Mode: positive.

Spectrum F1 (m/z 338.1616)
# above 20% of base peak
123.0447 [C7H7O2+]	267.1024 [C17H15O3+ (H9NO3 lost)]	285.1133 [C17H17O4+ (2 H2O + NH3 lost)]
# 5-20%
79.0547 [C6H7+]	120.0812	137.0606 [C8H9O2+]	147.0448 [C9H7O2+ (C8H17NO4 lost)]	149.0608 [C9H9O2+ (C8H15NO4 lost)]	167.0713 [C9H11O3+ (C8H13NO3 lost)]	225.0915 [C15H13O2+ (C2H11NO4 lost)]	235.0753 [C16H11O2+ (CH13NO4 lost)]	253.0870 [C16H13O3+ (CH11NO3 lost)]	257.0824 [C15H13O4+ (C2H11NO2 lost)]	303.1250 [C17H19O5+ (H2O + NH3 lost)]
Interpretation: C17H24NO6+; most likely C17H20O6 as [M+NH4]+. No structure assigned. RT 3.8 min.
Structure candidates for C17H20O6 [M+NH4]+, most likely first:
  14% OCc1cc(CO)c(O)c(Cc2cc(CO)cc(CO)c2O)c1
  5% COc1cc(Cc2cc(CO)c(O)c(CO)c2)cc(CO)c1O (in silico)
  81% other

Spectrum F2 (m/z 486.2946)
# above 20% of base peak
70.0654 [C4H8N+]	86.0967 [C5H12N+]	215.1399 [C10H19N2O3+]
# 5-20%
72.0811 [C4H10N+]	123.0444 [C7H7O2+]	157.0978 [C7H13N2O2+]	157.1342 [C8H17N2O+]	166.0732 [C6H8N5O+]	185.0926 [C8H13N2O3+]	185.1288 [C9H17N2O2+]	284.1609 [C13H22N3O4+]	302.1717 [C13H24N3O5+ (C9H16N2O2 lost)]
# below 5%
84.0811 [C5H10N+]	149.0604 [C9H9O2+]
Interpretation: C22H40N5O7+; most likely C22H39N5O7 as [M+H]+. No structure assigned. RT 3.8 min.
Structure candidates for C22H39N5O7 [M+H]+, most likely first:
  6% CC(C)CC(NC(=O)C(C)N)C(=O)NC(CO)C(=O)N1CCCC1C(=O)NC(C(=O)O)C(C)C (in silico)
  6% CC(C)CC(N)C(=O)NC(C)C(=O)NC(CO)C(=O)N1CCCC1C(=O)NC(C(=O)O)C(C)C (in silico)
  88% other

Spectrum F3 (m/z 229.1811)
# above 20% of base peak
95.0858 [C7H11+ (C6H14O3 lost)]	99.0809 [C6H11O+ (C7H14O2 lost)]	109.1017 [C8H13+ (C5H12O3 lost)]	211.1702 [C13H23O2+ (H2O lost)]
# 5-20%
55.0547 [C4H7+ (C9H18O3 lost)]	67.0546 [C5H7+ (C8H18O3 lost)]	81.0702 [C6H9+ (C7H16O3 lost)]	95.0494 [C6H7O+ (C7H18O2 lost)]	99.0447 [C5H7O2+ (C8H18O lost)]	107.0859 [C8H11+ (C5H14O3 lost)]	135.1176 [C10H15+ (C3H10O3 lost)]	137.0970	155.1074 [C9H15O2+ (C4H10O lost)]	193.1596 [C13H21O+ (2 H2O lost)]
Interpretation: C13H25O3+; most likely C13H24O3 as [M+H]+. No structure assigned. RT 3.8 min.

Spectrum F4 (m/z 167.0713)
# above 20% of base peak
123.0444 [C7H7O2+ (C2H4O lost)]	167.0709 [precursor]
# 5-20%
78.0468 [C6H6+•]	84.9601	106.0417 [C7H6O+•]	107.0858
# below 5%
79.0545 [C6H7+ (C3H4O3 lost)]	93.0703 [C7H9+ (C2H2O3 lost)]	107.0495 [C7H7O+ (C2H4O2 lost)]	121.0850	121.1019	124.0524 [C7H8O2+•]	151.0392 [C8H7O3+ (CH4 lost)]	152.0471 [C8H8O3+•]
Interpretation: The ion is C9H11O3+. RT 3.8 min.

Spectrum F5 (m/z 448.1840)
# above 20% of base peak
70.0655	71.0495 [C4H7O+]	72.0810	85.0288 [C4H5O2+]	86.0968	105.0340 [C7H5O+]	129.0553 [C6H9O3+]	267.0872 [C13H15O6+ (C6H15NO5 lost)]
# 5-20%
57.0339 [C3H5O+]	97.0289 [C5H5O2+]	123.0446 [C7H7O2+]	145.0500 [C6H9O4+]	147.0656 [C6H11O4+]	263.1390
Interpretation: The ion is C19H30NO11+. Class: Organooxygen compounds. RT 3.9 min.

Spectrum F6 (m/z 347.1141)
# above 20% of base peak
123.0447 [C7H7O2+]	137.0240 [C7H5O3+]	189.0553 [C11H9O3+ (C7H10O4 lost)]
# 5-20%
72.0810	81.0338 [C5H5O+]	129.0702 [C10H9+]	137.0605 [C8H9O2+]	175.0757 [C11H11O2+ (C7H8O5 lost)]	204.1754	267.2078	293.0822 [C18H13O4+ (3 H2O lost)]	299.0933 [C17H15O5+ (CH4O2 lost)]	311.0916 [C18H15O5+ (2 H2O lost)]	329.1038 [C18H17O6+ (H2O lost)]
Interpretation: C18H19O7+; most likely C18H18O7 as [M+H]+. No structure assigned. RT 3.9 min.
Structure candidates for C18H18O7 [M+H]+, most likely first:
  19% O=C(c1ccc(O)c(O)c1)C1COC(c2ccc(O)c(O)c2)C1CO (in silico)
  81% other

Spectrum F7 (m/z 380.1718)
# above 20% of base peak
72.0811 [C4H10N+]	86.0968 [C5H12N+]	93.0337 [C6H5O+]	120.0812 [C8H10N+]	123.0444 [C7H7O2+]	137.0239 [C7H5O3+]	137.0603 [C8H9O2+]	153.0552 [C8H9O3+]	181.0504 [C9H9O4+ (C10H17NO3 lost)]	299.0921 [C17H15O5+ (C2H11NO2 lost)]	317.1017 [C17H17O6+ (C2H9NO lost)]	327.0865	335.1138 [C17H19O7+ (C2H7N lost)]	345.0980
Interpretation: The ion is C19H26NO7+. RT 3.9 min.

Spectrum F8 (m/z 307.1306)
# above 20% of base peak
307.1299 [precursor]
# 5-20%
178.0870 [C10H12NO2+ (C5H7NO3 lost)]	247.1080 [C13H15N2O3+ (C2H4O2 lost)]	257.0453	265.1180 [C13H17N2O4+ (C2H2O lost)]	289.1185 [C15H17N2O4+ (H2O lost)]
# below 5%
122.0599 [C7H8NO+ (C8H11NO4 lost)]	201.1034 [C12H13N2O+ (C3H6O4 lost)]	202.0872 [C12H12NO2+ (C3H7NO3 lost)]	207.9828	219.1145 [C12H15N2O2+ (C3H4O3 lost)]	229.0976 [C13H13N2O2+ (C2H6O3 lost)]	230.0824 [C13H12NO3+ (C2H7NO2 lost)]	244.0984 [C14H14NO3+ (CH5NO2 lost)]
Interpretation: The ion is C15H19N2O5+. RT 3.9 min.

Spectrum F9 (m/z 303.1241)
# above 20% of base peak
123.0445 [C7H7O2+ (C10H12O3 lost)]	162.0546	163.0762 [C10H11O2+ (C7H8O3 lost)]	267.1025 [C17H15O3+ (2 H2O lost)]	285.1129 [C17H17O4+ (H2O lost)]
# 5-20%
91.0546 [C7H7+]	125.0602 [C7H9O2+ (C10H10O3 lost)]	137.0604 [C8H9O2+ (C9H10O3 lost)]	147.0445 [C9H7O2+ (C8H12O3 lost)]	161.0605 [C10H9O2+ (C7H10O3 lost)]	175.0399 [C10H7O3+ (C7H12O2 lost)]	207.0804 [C15H11O+ (C2H8O4 lost)]	224.0830	239.0004
Interpretation: C17H19O5+; most likely C17H18O5 as [M+H]+. No structure assigned. RT 4.0 min.

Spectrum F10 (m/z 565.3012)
# above 20% of base peak
74.0603 [C3H8NO+]	86.0967 [C5H12N+]	101.0713 [C4H9N2O+]	120.0813 [C8H10N+]	221.1292 [C12H17N2O2+]	249.1241 [C13H17N2O3+]	306.1455 [C15H20N3O4+]	377.1833 [C18H25N4O5+ (C8H16N2O3 lost)]
# 5-20%
158.0973 [C11H12N+]	176.1078 [C11H14NO+]	177.1028 [C10H13N2O+]	189.1243 [C8H17N2O3+]	205.0986 [C11H13N2O2+]	490.2687 [C24H36N5O6+ (C2H5NO2 lost)]
Interpretation: C26H41N6O8+; most likely C26H40N6O8 as [M+H]+. No structure assigned. Class: Polypeptides. RT 4.0 min.

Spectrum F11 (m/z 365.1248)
# above 20% of base peak
127.0759 [C7H11O2+]	137.0241 [C7H5O3+]	155.0709 [C8H11O3+]	183.0659 [C9H11O4+ (C9H10O4 lost)]
# 5-20%
67.0545 [C5H7+]	81.0340 [C5H5O+]	95.0495 [C6H7O+]	97.0652 [C6H9O+]	123.0446 [C7H7O2+]	125.0603 [C7H9O2+]	167.0710 [C9H11O3+ (C9H10O5 lost)]	184.0739
# below 5%
140.0473	151.0393 [C8H7O3+]
Interpretation: The ion is C18H21O8+. RT 4.1 min.

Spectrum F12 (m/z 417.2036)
# above 20% of base peak
72.0811 [C4H10N+]	86.0966 [C5H12N+]	123.0445 [C7H7O2+]	165.0550 [C9H9O3+]	236.1288 [C13H18NO3+ (C9H11NO3 lost)]	253.1554 [C13H21N2O3+ (C9H8O3 lost)]	417.2036 [precursor]
# 5-20%
70.0654 [C4H8N+]	107.0500 [C7H7O+]	120.0808 [C8H10N+]	127.0873 [C6H11N2O+]	155.0820 [C7H11N2O2+]	235.1445 [C13H19N2O2+ (C9H10O4 lost)]	302.1496
Interpretation: C22H29N2O6+; most likely C22H28N2O6 as [M+H]+. No structure assigned. Class: Phenols. RT 4.1 min.
Structure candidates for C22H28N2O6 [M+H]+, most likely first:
  20% O=C(CCc1ccc(O)c(O)c1)NCCCCNC(=O)CCc1ccc(O)c(O)c1 (in silico)
  4% O=C(CCc1ccc(O)cc1O)NCCCCNC(=O)CCc1ccc(O)cc1O
  76% other

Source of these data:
Sample origin: Mus musculus
Mass spectrometer: Q Exactive
Study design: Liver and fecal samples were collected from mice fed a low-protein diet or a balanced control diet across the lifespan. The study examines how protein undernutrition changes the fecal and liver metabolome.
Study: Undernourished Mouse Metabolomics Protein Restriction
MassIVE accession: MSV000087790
